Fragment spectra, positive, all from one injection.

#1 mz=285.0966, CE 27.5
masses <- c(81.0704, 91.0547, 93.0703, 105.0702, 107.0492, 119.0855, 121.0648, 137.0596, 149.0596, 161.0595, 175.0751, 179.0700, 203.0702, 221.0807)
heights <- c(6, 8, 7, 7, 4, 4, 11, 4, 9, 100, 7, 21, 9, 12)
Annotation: Composition C13H17O7+; not identified further.
Peaks:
81.0704 = C6H9+
91.0547 = C7H7+
93.0703 = C7H9+
105.0702 = C8H9+
107.0492 = C7H7O+
121.0648 = C8H9O+
137.0596 = C8H9O2+
149.0596 = C9H9O2+
161.0595 = C10H9O2+
175.0751 = C11H11O2+
179.0700 = C10H11O3+
203.0702 = C12H11O3+ loss of CH6O4
221.0807 = C12H13O4+ loss of CH2O2 + H2O

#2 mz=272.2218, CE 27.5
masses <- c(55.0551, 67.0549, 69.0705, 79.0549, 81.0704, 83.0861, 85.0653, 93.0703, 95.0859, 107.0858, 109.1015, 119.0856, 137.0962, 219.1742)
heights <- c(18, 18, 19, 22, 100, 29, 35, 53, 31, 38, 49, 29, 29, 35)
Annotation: C15H30NO3+; most likely C15H26O3 as [M+NH4]+. No structure assigned.
Peaks:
55.0551 = C4H7+
67.0549 = C5H7+
69.0705 = C5H9+
79.0549 = C6H7+
81.0704 = C6H9+
83.0861 = C6H11+
85.0653 = C5H9O+
93.0703 = C7H9+
95.0859 = C7H11+
107.0858 = C8H11+
109.1015 = C8H13+
119.0856 = C9H11+
137.0962 = C9H13O+
219.1742 = C15H23O+ loss of 2 H2O + NH3

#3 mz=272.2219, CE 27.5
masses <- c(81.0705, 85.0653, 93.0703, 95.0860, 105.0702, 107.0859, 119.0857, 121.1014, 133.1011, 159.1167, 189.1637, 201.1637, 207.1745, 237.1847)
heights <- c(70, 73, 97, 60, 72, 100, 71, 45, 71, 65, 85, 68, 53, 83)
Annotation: C15H30NO3+; most likely C15H26O3 as [M+NH4]+. No structure assigned.
Peaks:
81.0705 = C6H9+
85.0653 = C5H9O+
93.0703 = C7H9+
95.0860 = C7H11+
105.0702 = C8H9+
107.0859 = C8H11+
119.0857 = C9H11+
121.1014 = C9H13+
133.1011 = C10H13+
159.1167 = C12H15+
189.1637 = C14H21+ loss of CH9NO3
201.1637 = C15H21+ loss of H9NO3
207.1745 = C14H23O+ loss of CH7NO2
237.1847 = C15H25O2+ loss of H2O + NH3

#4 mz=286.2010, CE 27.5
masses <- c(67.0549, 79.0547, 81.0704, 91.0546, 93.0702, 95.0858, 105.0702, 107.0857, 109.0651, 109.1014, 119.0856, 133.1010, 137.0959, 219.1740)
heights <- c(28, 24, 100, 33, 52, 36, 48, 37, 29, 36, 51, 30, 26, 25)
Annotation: C15H28NO4+; most likely C15H24O4 as [M+NH4]+. No structure assigned.
Peaks:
67.0549 = C5H7+
79.0547 = C6H7+
81.0704 = C6H9+
91.0546 = C7H7+
93.0702 = C7H9+
95.0858 = C7H11+
105.0702 = C8H9+
107.0857 = C8H11+
109.0651 = C7H9O+
109.1014 = C8H13+
119.0856 = C9H11+
133.1010 = C10H13+
137.0959 = C9H13O+

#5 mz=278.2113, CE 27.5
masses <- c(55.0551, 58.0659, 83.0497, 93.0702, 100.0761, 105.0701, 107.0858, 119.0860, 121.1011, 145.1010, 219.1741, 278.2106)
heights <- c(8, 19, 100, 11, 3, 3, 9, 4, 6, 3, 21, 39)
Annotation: Composition C17H28NO2+; not identified further.
Peaks:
55.0551 = C4H7+
58.0659 = C3H8N+
83.0497 = C5H7O+
93.0702 = C7H9+
107.0858 = C8H11+
119.0860 = C9H11+
121.1011 = C9H13+
219.1741 = C15H23O+ loss of C2H5NO
278.2106 = C17H28NO2+ (precursor)

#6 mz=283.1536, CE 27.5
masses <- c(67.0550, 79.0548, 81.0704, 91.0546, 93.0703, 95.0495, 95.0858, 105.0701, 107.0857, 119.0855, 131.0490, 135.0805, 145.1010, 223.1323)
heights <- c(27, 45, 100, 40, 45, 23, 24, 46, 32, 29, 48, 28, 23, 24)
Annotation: C15H23O5+; most likely C15H22O5 as [M+H]+. No structure assigned.
Possible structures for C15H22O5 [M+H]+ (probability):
artemisinin, CC1CCC2C(C)C(=O)OC3OC4(C)CCC1C32OO4 (0.46)
C=C1C(OO)OC2OC3(C)CCC4C(C)CCC1C24O3 (0.15)
CC1CCC2C(C)(C=O)OC3OC4(C)CCC1C32OO4 (0.10)
CC1COC2OC3(C)CCC4C(C)C(=O)CC1C24OO3 (0.09)
CC1CCC2C3(COC4OC5(C)CCC1C42OO5)CO3 (0.06)
something else (0.14)
Peaks:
67.0550 = C5H7+
79.0548 = C6H7+
81.0704 = C6H9+
91.0546 = C7H7+
93.0703 = C7H9+
95.0495 = C6H7O+
95.0858 = C7H11+
105.0701 = C8H9+
107.0857 = C8H11+
119.0855 = C9H11+
131.0490 = C9H7O+
135.0805 = C9H11O+
145.1010 = C11H13+
223.1323 = C13H19O3+ loss of C2H4O2

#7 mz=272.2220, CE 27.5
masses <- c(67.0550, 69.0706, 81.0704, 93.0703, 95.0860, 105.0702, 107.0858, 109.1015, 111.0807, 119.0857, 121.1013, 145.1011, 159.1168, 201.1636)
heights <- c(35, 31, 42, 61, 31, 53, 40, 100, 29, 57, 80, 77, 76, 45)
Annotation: C15H30NO3+; most likely C15H26O3 as [M+NH4]+. No structure assigned.
Peaks:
67.0550 = C5H7+
69.0706 = C5H9+
81.0704 = C6H9+
93.0703 = C7H9+
95.0860 = C7H11+
105.0702 = C8H9+
107.0858 = C8H11+
109.1015 = C8H13+
111.0807 = C7H11O+
119.0857 = C9H11+
121.1013 = C9H13+
145.1011 = C11H13+
159.1168 = C12H15+
201.1636 = C15H21+ loss of H9NO3

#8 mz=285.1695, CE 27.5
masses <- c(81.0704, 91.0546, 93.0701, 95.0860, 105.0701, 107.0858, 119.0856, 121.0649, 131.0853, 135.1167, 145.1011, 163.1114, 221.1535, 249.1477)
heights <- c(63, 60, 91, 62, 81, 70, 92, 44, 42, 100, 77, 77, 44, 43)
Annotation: Composition C15H25O5+; not identified further.
Peaks:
81.0704 = C6H9+
91.0546 = C7H7+
93.0701 = C7H9+
95.0860 = C7H11+
105.0701 = C8H9+
107.0858 = C8H11+
119.0856 = C9H11+
121.0649 = C8H9O+
131.0853 = C10H11+
135.1167 = C10H15+
145.1011 = C11H13+
163.1114 = C11H15O+
221.1535 = C14H21O2+ loss of CH2O2 + H2O

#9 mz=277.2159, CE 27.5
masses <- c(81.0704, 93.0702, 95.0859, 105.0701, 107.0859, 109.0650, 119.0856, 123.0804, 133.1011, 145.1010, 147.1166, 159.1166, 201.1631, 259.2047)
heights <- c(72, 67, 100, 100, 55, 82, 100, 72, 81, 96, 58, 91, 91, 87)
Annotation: Composition C18H29O2+; not identified further.
Peaks:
81.0704 = C6H9+
93.0702 = C7H9+
95.0859 = C7H11+
105.0701 = C8H9+
107.0859 = C8H11+
109.0650 = C7H9O+
119.0856 = C9H11+
123.0804 = C8H11O+
133.1011 = C10H13+
145.1010 = C11H13+
147.1166 = C11H15+
159.1166 = C12H15+

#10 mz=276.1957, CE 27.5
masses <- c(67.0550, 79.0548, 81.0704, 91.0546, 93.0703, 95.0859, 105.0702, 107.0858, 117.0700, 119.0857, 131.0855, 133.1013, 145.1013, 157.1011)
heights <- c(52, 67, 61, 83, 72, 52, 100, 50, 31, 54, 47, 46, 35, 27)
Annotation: Composition C17H26NO2+; not identified further.
Peaks:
67.0550 = C5H7+
79.0548 = C6H7+
81.0704 = C6H9+
91.0546 = C7H7+
93.0703 = C7H9+
95.0859 = C7H11+
105.0702 = C8H9+
107.0858 = C8H11+
117.0700 = C9H9+
119.0857 = C9H11+
131.0855 = C10H11+
133.1013 = C10H13+
145.1013 = C11H13+
157.1011 = C12H13+

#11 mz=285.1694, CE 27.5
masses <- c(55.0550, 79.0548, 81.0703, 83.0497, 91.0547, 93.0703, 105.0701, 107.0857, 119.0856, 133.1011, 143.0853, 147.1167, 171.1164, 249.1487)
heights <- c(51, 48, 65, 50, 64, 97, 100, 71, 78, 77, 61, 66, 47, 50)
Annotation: Composition C15H25O5+; not identified further.
Peaks:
55.0550 = C4H7+
79.0548 = C6H7+
81.0703 = C6H9+
83.0497 = C5H7O+
91.0547 = C7H7+
93.0703 = C7H9+
105.0701 = C8H9+
107.0857 = C8H11+
119.0856 = C9H11+
133.1011 = C10H13+
143.0853 = C11H11+
147.1167 = C11H15+
171.1164 = C13H15+
249.1487 = C15H21O3+ loss of 2 H2O

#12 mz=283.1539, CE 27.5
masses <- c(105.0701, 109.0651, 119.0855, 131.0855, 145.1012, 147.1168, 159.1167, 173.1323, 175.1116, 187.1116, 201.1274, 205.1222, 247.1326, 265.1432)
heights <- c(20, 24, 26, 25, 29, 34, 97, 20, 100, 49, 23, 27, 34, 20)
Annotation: C15H23O5+; most likely C15H22O5 as [M+H]+. No structure assigned.
Peaks:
105.0701 = C8H9+
109.0651 = C7H9O+
119.0855 = C9H11+
131.0855 = C10H11+
145.1012 = C11H13+
147.1168 = C11H15+
159.1167 = C12H15+
173.1323 = C13H17+
175.1116 = C12H15O+
187.1116 = C13H15O+ loss of C2H8O4
201.1274 = C14H17O+ loss of CH6O4
205.1222 = C13H17O2+ loss of C2H6O3
247.1326 = C15H19O3+ loss of 2 H2O
265.1432 = C15H21O4+ loss of H2O

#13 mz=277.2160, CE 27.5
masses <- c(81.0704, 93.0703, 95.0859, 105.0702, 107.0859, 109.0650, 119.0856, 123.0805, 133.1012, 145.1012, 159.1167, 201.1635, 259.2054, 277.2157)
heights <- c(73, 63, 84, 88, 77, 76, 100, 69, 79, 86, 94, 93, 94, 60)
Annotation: Composition C18H29O2+; not identified further.
Peaks:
81.0704 = C6H9+
93.0703 = C7H9+
95.0859 = C7H11+
105.0702 = C8H9+
107.0859 = C8H11+
109.0650 = C7H9O+
119.0856 = C9H11+
123.0805 = C8H11O+
133.1012 = C10H13+
145.1012 = C11H13+
159.1167 = C12H15+
201.1635 = C15H21+ loss of C3H8O2
259.2054 = C18H27O+ loss of H2O
277.2157 = C18H29O2+ (precursor)

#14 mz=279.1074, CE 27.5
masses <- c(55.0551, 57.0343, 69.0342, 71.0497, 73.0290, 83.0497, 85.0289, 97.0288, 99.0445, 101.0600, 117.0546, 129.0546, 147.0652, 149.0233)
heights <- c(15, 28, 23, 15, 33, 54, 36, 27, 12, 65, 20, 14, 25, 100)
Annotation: Composition C11H19O8+; not identified further.
Peaks:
55.0551 = C4H7+
57.0343 = C3H5O+
69.0342 = C4H5O+
71.0497 = C4H7O+
73.0290 = C3H5O2+
83.0497 = C5H7O+
85.0289 = C4H5O2+
97.0288 = C5H5O2+
99.0445 = C5H7O2+
101.0600 = C5H9O2+
117.0546 = C5H9O3+
129.0546 = C6H9O3+
147.0652 = C6H11O4+
149.0233 = C8H5O3+

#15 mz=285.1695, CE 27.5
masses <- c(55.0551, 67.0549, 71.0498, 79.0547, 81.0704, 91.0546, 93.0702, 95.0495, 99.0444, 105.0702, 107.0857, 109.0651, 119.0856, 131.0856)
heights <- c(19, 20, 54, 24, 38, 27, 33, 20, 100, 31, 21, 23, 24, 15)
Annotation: C15H25O5+; most likely C15H24O5 as [M+H]+. No structure assigned.
Possible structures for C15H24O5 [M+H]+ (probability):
Dihydroartemisinin, CC1CCC2C(C)C(O)OC3OC4(C)CCC1C32OO4 (0.46)
CC1CCC2C(C)C(O)OC3OCC4(C)CC1C32OO4 (0.16)
CC1CCC2C(C)(O)COC3OC4(C)CCC1C32OO4 (0.07)
CC1CCC2C(CO)COC3OC4(C)CCC1C32OO4 (0.04)
CC1CCC2C(C)(CO)OC3OC4(C)CCC1C32OO4 (0.04)
something else (0.23)
Peaks:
55.0551 = C4H7+
67.0549 = C5H7+
71.0498 = C4H7O+
79.0547 = C6H7+
81.0704 = C6H9+
91.0546 = C7H7+
93.0702 = C7H9+
95.0495 = C6H7O+
99.0444 = C5H7O2+
105.0702 = C8H9+
107.0857 = C8H11+
109.0651 = C7H9O+
119.0856 = C9H11+
131.0856 = C10H11+

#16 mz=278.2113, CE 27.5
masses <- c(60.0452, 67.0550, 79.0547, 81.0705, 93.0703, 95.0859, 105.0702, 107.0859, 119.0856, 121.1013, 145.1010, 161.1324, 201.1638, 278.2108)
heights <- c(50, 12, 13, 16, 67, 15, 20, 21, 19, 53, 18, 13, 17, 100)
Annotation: Composition C17H28NO2+; not identified further.
Peaks:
60.0452 = C2H6NO+
67.0550 = C5H7+
79.0547 = C6H7+
81.0705 = C6H9+
93.0703 = C7H9+
95.0859 = C7H11+
105.0702 = C8H9+
107.0859 = C8H11+
119.0856 = C9H11+
121.1013 = C9H13+
145.1010 = C11H13+
161.1324 = C12H17+
201.1638 = C15H21+ loss of C2H7NO2
278.2108 = C17H28NO2+ (precursor)

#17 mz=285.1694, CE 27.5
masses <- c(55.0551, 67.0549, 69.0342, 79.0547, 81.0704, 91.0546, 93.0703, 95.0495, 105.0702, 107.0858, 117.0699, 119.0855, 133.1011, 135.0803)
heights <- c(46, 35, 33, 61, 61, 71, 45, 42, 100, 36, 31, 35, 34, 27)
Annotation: C15H25O5+; most likely C15H24O5 as [M+H]+. No structure assigned.
Possible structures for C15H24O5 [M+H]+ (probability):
Dihydroartemisinin, CC1CCC2C(C)C(O)OC3OC4(C)CCC1C32OO4 (0.10)
something else (0.90)
Peaks:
55.0551 = C4H7+
67.0549 = C5H7+
69.0342 = C4H5O+
79.0547 = C6H7+
81.0704 = C6H9+
91.0546 = C7H7+
93.0703 = C7H9+
95.0495 = C6H7O+
105.0702 = C8H9+
107.0858 = C8H11+
117.0699 = C9H9+
119.0855 = C9H11+
133.1011 = C10H13+
135.0803 = C9H11O+

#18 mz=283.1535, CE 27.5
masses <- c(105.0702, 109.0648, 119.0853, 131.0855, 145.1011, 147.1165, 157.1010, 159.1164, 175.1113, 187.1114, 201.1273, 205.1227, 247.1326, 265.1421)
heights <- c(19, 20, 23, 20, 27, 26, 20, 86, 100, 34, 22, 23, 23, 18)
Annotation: C15H23O5+; most likely C15H22O5 as [M+H]+. No structure assigned.
Peaks:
105.0702 = C8H9+
109.0648 = C7H9O+
119.0853 = C9H11+
131.0855 = C10H11+
145.1011 = C11H13+
147.1165 = C11H15+
157.1010 = C12H13+
159.1164 = C12H15+
175.1113 = C12H15O+
187.1114 = C13H15O+ loss of C2H8O4
201.1273 = C14H17O+ loss of CH6O4
205.1227 = C13H17O2+ loss of C2H6O3
247.1326 = C15H19O3+ loss of 2 H2O

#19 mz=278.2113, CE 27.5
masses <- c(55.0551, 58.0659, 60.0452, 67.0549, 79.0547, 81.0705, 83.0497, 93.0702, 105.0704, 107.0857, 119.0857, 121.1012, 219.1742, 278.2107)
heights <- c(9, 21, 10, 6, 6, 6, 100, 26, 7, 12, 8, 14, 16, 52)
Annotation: Composition C17H28NO2+; not identified further.
Peaks:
55.0551 = C4H7+
58.0659 = C3H8N+
60.0452 = C2H6NO+
67.0549 = C5H7+
79.0547 = C6H7+
81.0705 = C6H9+
83.0497 = C5H7O+
93.0702 = C7H9+
105.0704 = C8H9+
107.0857 = C8H11+
119.0857 = C9H11+
121.1012 = C9H13+
219.1742 = C15H23O+ loss of C2H5NO
278.2107 = C17H28NO2+ (precursor)

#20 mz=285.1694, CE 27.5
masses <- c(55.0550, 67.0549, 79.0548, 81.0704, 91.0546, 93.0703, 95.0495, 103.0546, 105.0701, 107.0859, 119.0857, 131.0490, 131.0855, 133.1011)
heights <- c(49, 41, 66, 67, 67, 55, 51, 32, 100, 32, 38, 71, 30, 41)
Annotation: C15H25O5+; most likely C15H24O5 as [M+H]+. No structure assigned.
Possible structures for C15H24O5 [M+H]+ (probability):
Dihydroartemisinin, CC1CCC2C(C)C(O)OC3OC4(C)CCC1C32OO4 (0.10)
something else (0.90)
Peaks:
55.0550 = C4H7+
67.0549 = C5H7+
79.0548 = C6H7+
81.0704 = C6H9+
91.0546 = C7H7+
93.0703 = C7H9+
95.0495 = C6H7O+
103.0546 = C8H7+
105.0701 = C8H9+
107.0859 = C8H11+
119.0857 = C9H11+
131.0490 = C9H7O+
131.0855 = C10H11+
133.1011 = C10H13+

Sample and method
Species named by the depositors: Illicium henryi
Mass spectrometer: Q Exactive
Data set: Reference metabolome of Illicium henryi, several tissues, redundant spectra removed
